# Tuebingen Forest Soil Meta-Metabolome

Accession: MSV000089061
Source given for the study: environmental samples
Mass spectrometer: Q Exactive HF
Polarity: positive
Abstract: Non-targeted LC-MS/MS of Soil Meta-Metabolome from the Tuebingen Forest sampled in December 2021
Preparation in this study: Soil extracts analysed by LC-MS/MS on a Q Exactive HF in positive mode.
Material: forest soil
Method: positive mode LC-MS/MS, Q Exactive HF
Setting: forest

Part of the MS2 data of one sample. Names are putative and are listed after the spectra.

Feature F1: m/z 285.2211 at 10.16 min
> 50 %: 285.2205 [C20H29O+ (precursor)]
20–50 %: 123.1169 [C9H15+ (C11H14O lost)] / 95.0859 [C7H11+ (C13H18O lost)] / 109.1016 [C8H13+ (C12H16O lost)] / 197.1325 [C15H17+ (C5H12O lost)] / 269.2257 / 147.0806 [C10H11O+ (C10H18 lost)] / 81.0704 [C6H9+] / 69.0704 [C5H9+] / 133.1012 / 121.1012 / 159.1167 [C12H15+ (C8H14O lost)]
5–20 %: 107.0858 [C8H11+ (C12H18O lost)] / 163.1117 [C11H15O+ (C9H14 lost)]
Feature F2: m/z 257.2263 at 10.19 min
> 50 %: 133.1012 / 257.2257 [C19H29+ (precursor)] / 161.1324 [C12H17+ (C7H12 lost)] / 175.1481 [C13H19+ (C6H10 lost)] / 97.1015 [C7H13+ (C12H16 lost)] / 187.1482 [C14H19+ (C5H10 lost)] / 147.1166 [C11H15+ (C8H14 lost)] / 95.0859 [C7H11+ (C12H18 lost)] / 109.1014 [C8H13+ (C11H16 lost)] / 119.0856 [C9H11+ (C10H18 lost)] / 81.0704 [C6H9+ (C13H20 lost)] / 105.0702 [C8H9+ (C11H20 lost)]
20–50 %: 201.1638 [C15H21+ (C4H8 lost)] / 107.0858 [C8H11+ (C11H18 lost)]
Feature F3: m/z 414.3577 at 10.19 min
> 50 %: 152.1433 [C10H18N+] / 109.1014 [C8H13+] / 104.0710 [C4H10NO2+]
20–50 %: 69.0705 [C5H9+] / 135.1168
5–20 %: 83.0860 [C6H11+] / 97.1016 [C7H13+] / 57.0705 [C4H9+] / 95.0859 [C7H11+] / 178.0496 / 107.0858 [C8H11+] / 153.1467 / 81.0704 [C6H9+] / 93.0705 [C7H9+]
Feature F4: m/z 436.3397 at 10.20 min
> 50 %: 74.0970 [C4H12N+] / 89.0602 / 142.1591 [C9H20N+]
20–50 %: 133.0860 / 95.0859 [C7H11+] / 133.1011 / 57.0706 [C4H9+] / 109.1014 [C8H13+] / 69.0704 [C5H9+] / 107.0857 [C8H11+] / 121.1015 / 81.0705 [C6H9+] / 135.1169 / 216.8162
Feature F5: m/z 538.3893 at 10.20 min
> 50 %: 74.0970
5–20 %: 89.0602 / 57.0706 [C4H9+] / 133.0862 / 338.3412 [C22H44NO+] / 88.0761
≤ 5 %: 75.1003 / 69.0705 / 95.0859 / 81.0704 / 109.1017 / 55.0550 / 70.0659 / 177.1124
Feature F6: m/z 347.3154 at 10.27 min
> 50 %: 89.0602
20–50 %: 57.0705 [C4H9+] / 71.0861 [C5H11+] / 95.0856 [C7H11+] / 191.1795 / 81.0703 [C6H9+] / 145.1011
5–20 %: 109.1013 [C8H13+] / 107.0856 [C8H11+] / 69.0703 [C5H9+] / 133.1006 / 151.0962 [C6H15O4+ (C14H28 lost)] / 121.1010 / 74.0969
Feature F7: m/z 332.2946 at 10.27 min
> 50 %: 332.2944 [C22H38NO+ (precursor)]
20–50 %: 191.1793 [C14H23+ (C8H15NO lost)] / 95.0859 [C7H11+] / 109.1014 [C8H13+] / 135.1168 / 149.1324 [C11H17+ (C11H21NO lost)] / 107.0858 [C8H11+] / 123.1169 [C9H15+] / 137.1325 [C10H17+ (C12H21NO lost)] / 163.1480 [C12H19+ (C10H19NO lost)] / 121.1013 / 273.2574 [C20H33+ (C2H5NO lost)] / 81.0704 [C6H9+] / 60.0451 [C2H6NO+]
Feature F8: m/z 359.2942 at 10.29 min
> 50 %: 91.0547 [C7H7+] / 191.1793 [C14H23+ (C10H16O2 lost)] / 90.9771
20–50 %: 58.0658 / 268.2997 / 153.0910 [C9H13O2+] / 135.1169 / 107.0859 [C8H11+] / 95.0859 [C7H11+] / 163.1481 [C12H19+ (C12H20O2 lost)]
5–20 %: 158.9639 / 121.1013 / 341.2838 [C24H37O+ (H2O lost)] / 149.1323 [C11H17+]
Feature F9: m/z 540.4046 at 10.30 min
> 50 %: 74.0970 [C4H12N+]
5–20 %: 89.0601 / 57.0705 [C4H9+] / 133.0856
≤ 5 %: 75.1003 / 95.0859 / 191.1798 / 338.3407 / 81.0704 / 109.1015 / 121.1013 / 135.1168 / 88.0760 / 327.1997
Feature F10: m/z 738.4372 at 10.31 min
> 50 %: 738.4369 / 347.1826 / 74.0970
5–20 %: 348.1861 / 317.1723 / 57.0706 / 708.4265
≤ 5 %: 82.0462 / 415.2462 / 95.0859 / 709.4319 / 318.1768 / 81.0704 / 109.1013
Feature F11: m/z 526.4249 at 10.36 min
> 50 %: 74.0970 [C4H12N+]
20–50 %: 89.0602
5–20 %: 133.0860 / 57.0706 [C4H9+]
≤ 5 %: 75.1003 / 177.1120 / 191.1795 / 109.1015 / 95.0858 / 81.0702 / 119.0858 / 107.0859 / 134.0897 / 327.2014
Feature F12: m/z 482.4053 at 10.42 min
> 50 %: 89.0601 / 74.0969 / 317.2107
20–50 %: 133.0859 / 121.1013
5–20 %: 137.1324 [C10H17+] / 191.1792 [C14H23+] / 283.1742 / 95.0860 [C7H11+] / 57.0706 [C4H9+] / 109.1016 [C8H13+] / 177.1122 / 163.1117 [C11H15O+] / 135.1164

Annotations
F1 (285.2211): The ion is C20H29O+. Estimated probability 1.00.
F2 (257.2263): The ion is C19H29+. Estimated probability 0.99.
F3 (414.3577): The ion is C24H48NO4+.
F4 (436.3397): The ion is C24H47NNaO4+. This ion alone may not settle the call.
F5 (538.3893): The ion is C34H52NO4+.
F6 (347.3154): Likely formula C20H42O4 ([M+H]+, ion C20H43O4+). Likely class: Organooxygen compounds.
Possible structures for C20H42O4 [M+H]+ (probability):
- 2-[2-(2-tetradecoxyethoxy)ethoxy]ethanol, CCCCCCCCCCCCCCOCCOCCOCCO 0.52
- something else 0.48
F7 (332.2946): Likely formula C22H37NO ([M+H]+, ion C22H38NO+). Estimated probability 0.72.
Possible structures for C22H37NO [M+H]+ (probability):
- CC(=O)NCC=C(C)CCC=C(C)CCC=C(C)CCC=C(C)C 0.10
- something else 0.90
F8 (359.2942): The ion is C24H39O2+. Estimated probability 0.99.
Possible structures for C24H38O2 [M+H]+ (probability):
- Bufanolide, CC12CCCCC1CCC1C2CCC2(C)C(C3CCC(=O)OC3)CCC12 0.09
- CC(=O)OC1CCC2C3CCC4CC(=C(C)C)CCC4(C)C3CCC12C 0.05
- something else 0.86
F9 (540.4046): The ion is C34H54NO4+.
F10 (738.4372): Unknown.
F11 (526.4249): The ion is C34H56NO3+.
F12 (482.4053): The ion is C25H56NO7+. Likely class: Organooxygen compounds.
